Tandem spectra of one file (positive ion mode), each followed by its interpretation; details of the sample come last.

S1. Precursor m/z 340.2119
60.0811 4 C3H10N+
70.0653 3 C4H8N+
72.0809 1
84.0806 2 C5H10N+
85.0283 41 C4H5O2+
86.0963 1
87.0440 2 C4H7O2+
89.0596 3
103.0388 3 C4H7O3+
105.0698 6 C8H9+
119.0490 2 C8H7O+
124.0756 2 C7H10NO+
133.0646 13 C9H9O+
133.0856 2
144.1016 2
150.0910 4 C9H12NO+
151.0751 2 C9H11O2+
161.0595 7 C10H9O2+
179.0701 2 C10H11O3+
235.0964 2
278.1734 1
340.2114 100 precursor
Assignment: [M+H]+ of CAR 11:3;O, C18H29NO5 (rule-based lipid annotation). Elutes at 2.5 min.

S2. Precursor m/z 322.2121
70.0653 4
72.0809 2
84.0808 2
86.0964 2
99.0915 4 C5H11N2+
124.0755 7 C7H10NO+
129.1021 2
137.0961 1
138.0912 5 C8H12NO+
149.1072 20 C9H13N2+
153.1021 10 C8H13N2O+
159.1127 2
167.1178 100 C9H15N2O+
168.1213 4
181.1337 2
184.0966 3
196.0965 4
221.1283 1
272.1751 27 C16H22N3O+ (CH6O2 lost)
273.1789 2
290.1853 7 C16H24N3O2+ (CH4O lost)
304.1994 1
Assignment: Likely formula C17H27N3O3 ([M+H]+, ion C17H28N3O3+). Elutes at 2.5 min.

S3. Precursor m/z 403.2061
70.0654 3 C4H8N+
82.0651 6 C5H8N+
84.0808 9 C5H10N+
85.0281 3 C4H5O2+
86.0964 14 C5H12N+
89.0593 5 C4H9O2+
124.0754 4 C7H10NO+
127.0864 16 C6H11N2O+
143.1181 3 C7H15N2O+
190.0866 2
195.1489 56 C11H19N2O+
208.0958 3 C11H14NO3+
226.1073 15 C11H16NO4+
241.1544 61 C12H21N2O3+
242.1564 4
244.1174 7 C11H18NO5+
272.1124 4 C12H18NO6+
312.1151 4
367.1864 6 C18H27N2O6+ (2 H2O lost)
385.1966 69 C18H29N2O7+ (H2O lost)
386.2016 6
403.2071 100 precursor
Assignment: Tentative composition C18H31N2O8+. Elutes at 2.9 min.

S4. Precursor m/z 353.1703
89.0596 9 C4H9O2+
99.0439 3
124.0753 2
127.0388 4
133.0858 4
138.0912 7 C8H12NO+
164.1068 9 C10H14NO+
165.1014 3
166.1224 2
179.0817 4
179.1177 13 C10H15N2O+
190.0859 3
190.1097 3
191.1175 3
192.1016 22 C11H14NO2+
207.1126 100 C11H15N2O2+
208.1200 23 C11H16N2O2+•
209.1282 27 C11H17N2O2+
210.1318 1
317.1495 2
335.1594 4 C17H23N2O5+ (H2O lost)
353.1699 9 precursor
Assignment: Level 4: C17H24N2O6 | [M+H]+. Elutes at 3.1 min.

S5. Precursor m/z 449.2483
72.0810 21 C4H10N+
97.0283 6 C5H5O2+
124.0755 9 C7H10NO+
126.0547 11 C6H8NO2+
144.0654 24 C6H10NO3+
156.0654 8 C7H10NO3+
164.0705 15 C9H10NO2+
168.0652 10 C8H10NO3+
180.1017 7 C10H14NO2+
182.0809 15 C9H12NO3+
186.0759 7 C8H12NO4+
193.1333 10 C11H17N2O+
204.0864 28 C8H14NO5+
212.1279 11 C11H18NO3+
230.1385 100 C11H20NO4+
272.1486 28 C13H22NO5+
290.1020 7
290.1586 11 C13H24NO6+
300.1432 30 C14H22NO6+
308.1112 28
318.1540 21 C14H24NO7+
392.1863 10
Assignment: Likely formula C20H36N2O9 ([M+H]+, ion C20H37N2O9+). Elutes at 3.2 min.

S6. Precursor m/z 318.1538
60.0447 17 C2H6NO+
73.0286 12 C3H5O2+
86.0964 19 C5H12N+
89.0596 32 C4H9O2+
97.0283 22 C5H5O2+
126.0548 38 C6H8NO2+
133.0858 16
144.0654 78 C6H10NO3+
156.0655 22 C7H10NO3+
158.1175 20 C8H16NO2+
168.0656 27 C8H10NO3+
186.0759 13 C8H12NO4+
204.0864 53 C8H14NO5+
212.1277 12 C11H18NO3+
230.1385 100 C11H20NO4+ (C3H4O3 lost)
255.1124 35
256.0964 15
258.1331 13 C12H20NO5+ (C2H4O2 lost)
272.1480 11 C13H22NO5+ (CH2O2 lost)
290.1592 18 C13H24NO6+ (CO lost)
301.1176 11
302.1014 16
Assignment: Ion formula C14H24NO7+; adduct and structure open. Elutes at 3.2 min.

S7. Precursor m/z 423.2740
89.0596 23
95.0854 11 C7H11+
107.0854 11 C8H11+
133.0859 11
145.1010 19 C11H13+
147.1167 13 C11H15+
157.1011 10 C12H13+
159.1166 23 C12H15+
195.1164 11 C15H15+
197.1322 16 C15H17+
199.1478 16 C15H19+
211.1479 16 C16H19+
223.1481 12 C17H19+
229.1583 13 C16H21O+
243.1376 34
269.1532 10
305.2252 24 C23H29+
323.2362 23 C23H31O+
333.2210 26 C24H29O+ (H10O5 lost)
351.2317 100 C24H31O2+ (H8O4 lost)
369.2422 68 C24H33O3+ (3 H2O lost)
387.2526 23 C24H35O4+ (2 H2O lost)
Assignment: Likely formula C24H38O6 ([M+H]+, ion C24H39O6+). Elutes at 3.7 min.
Structure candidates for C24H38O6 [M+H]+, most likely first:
CC(CCC(=O)O)C1CCC2C3C(=O)C(O)C4CC(O)CCC4(C)C3CC(O)C12C 9%
CC(CCC(=O)O)C1CCC2C3C(O)CC4CC(O)CCC4(C)C3C(=O)C(O)C12C 8%
something else 83%

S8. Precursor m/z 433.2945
81.0699 30 C6H9+
85.0648 19 C5H9O+
89.0596 64
93.0697 17 C7H9+
95.0854 60 C7H11+
97.1010 18 C7H13+
105.0698 21 C8H9+
107.0854 23 C8H11+
109.1010 26 C8H13+
113.0959 36 C7H13O+
119.0854 18 C9H11+
125.0958 21 C8H13O+
133.0858 34
133.1009 20
159.1166 30 C12H15+
161.1324 37 C12H17+
245.1533 17 C16H21O2+
271.1687 51 C18H23O2+
361.2532 19 C26H33O+ (H8O4 lost)
379.2627 65 C26H35O2+ (3 H2O lost)
397.2733 100 C26H37O3+ (2 H2O lost)
415.2861 21
Assignment: Ion formula C26H41O5+; adduct and structure open. Elutes at 4.3 min.

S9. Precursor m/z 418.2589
81.0699 28 C6H9+
93.0698 38 C7H9+
95.0854 31 C7H11+
105.0698 26 C8H9+
107.0854 51 C8H11+
109.1011 24 C8H13+
119.0853 34 C9H11+
121.1010 29 C9H13+
145.1010 45 C11H13+
147.1167 28 C11H15+
159.1167 43 C12H15+
183.1166 27 C14H15+
185.1322 76 C14H17+
195.1168 29 C15H15+
203.1429 23 C14H19O+
221.1527 24 C14H21O2+
318.2210 81 C23H28N+
336.2314 100 C23H30NO+ (CH6O4 lost)
346.2161 32 C24H28NO+ (H8O4 lost)
364.2267 53 C24H30NO2+ (3 H2O lost)
382.2378 67 C24H32NO3+ (2 H2O lost)
400.2488 42 C24H34NO4+ (H2O lost)
Assignment: Likely formula C24H35NO5 ([M+H]+, ion C24H36NO5+). Elutes at 4.3 min.

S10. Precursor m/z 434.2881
67.0545 7 C5H7+
81.0699 10 C6H9+
91.0541 12 C7H7+
93.0698 9 C7H9+
95.0854 5 C7H11+
105.0697 10 C8H9+
107.0854 10 C8H11+
117.0697 8 C9H9+
119.0854 54 C9H11+
121.1010 5 C9H13+
123.0802 16 C8H11O+
131.0853 9 C10H11+
133.1010 10
135.1166 14 C10H15+
159.1167 44 C12H15+
177.1272 36 C12H17O+
183.1014 16 C10H15O3+
195.1376 5 C12H19O2+
237.1482 23 C14H21O3+
297.1688 19 C16H25O5+
357.1900 5
434.2900 100 precursor
Assignment: Ion formula C25H40NO5+; adduct and structure open. Elutes at 4.5 min.

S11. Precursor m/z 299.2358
81.0699 30 C6H9+
85.0648 66 C5H9O+
89.0596 48
95.0854 27 C7H11+
105.0697 20 C8H9+
109.1011 21 C8H13+
119.0855 19 C9H11+
131.0854 31 C10H11+
133.0858 27
135.1168 21 C10H15+
147.1167 37 C11H15+
149.1324 36 C11H17+
159.1167 37 C12H15+
161.1323 86 C12H17+
171.1166 32 C13H15+
175.1480 26 C13H19+
185.1322 23 C14H17+
189.1272 21 C13H17O+
199.1479 21 C15H19+
225.1639 19 C17H21+ (C4H10O lost)
281.2256 100 C21H29+ (H2O lost)
299.2361 41 precursor
Assignment: Tentative composition C21H31O+. Elutes at 4.5 min.
Structure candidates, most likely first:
5beta-pregnan-3,20-dione, CC(=O)C1CCC2C3CCC4CC(=O)CCC4(C)C3CCC12C as [M+H-H2O]+ 25%
CC(=O)C1CCC2C3C=CC4=CCCCC4(C)C3CCC12C as [M+H]+ 13%
C=C1CCCCC1=CC=C1CCCC2(C)C(C(C)=O)CCC12 as [M+H]+ 8%
something else 54%

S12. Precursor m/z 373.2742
81.0700 43 C6H9+
89.0596 23
93.0698 34 C7H9+
95.0855 29 C7H11+
99.0803 17 C6H11O+
105.0699 23 C8H9+
107.0854 28 C8H11+
109.1011 18 C8H13+
119.0854 52 C9H11+
121.1011 21 C9H13+
131.0853 16 C10H11+
133.1010 31
135.1167 25 C10H15+
145.1009 18 C11H13+
147.1168 28 C11H15+
159.1168 48 C12H15+
175.1483 16 C13H19+
177.1274 21 C12H17O+
337.2505 22 C24H33O+ (2 H2O lost)
354.2512 23
355.2628 100 C24H35O2+ (H2O lost)
373.2727 32 precursor
Assignment: Ion formula C24H37O3+; adduct and structure open. Elutes at 4.5 min.

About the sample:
Source: Homo sapiens
MS platform: Q Exactive
Study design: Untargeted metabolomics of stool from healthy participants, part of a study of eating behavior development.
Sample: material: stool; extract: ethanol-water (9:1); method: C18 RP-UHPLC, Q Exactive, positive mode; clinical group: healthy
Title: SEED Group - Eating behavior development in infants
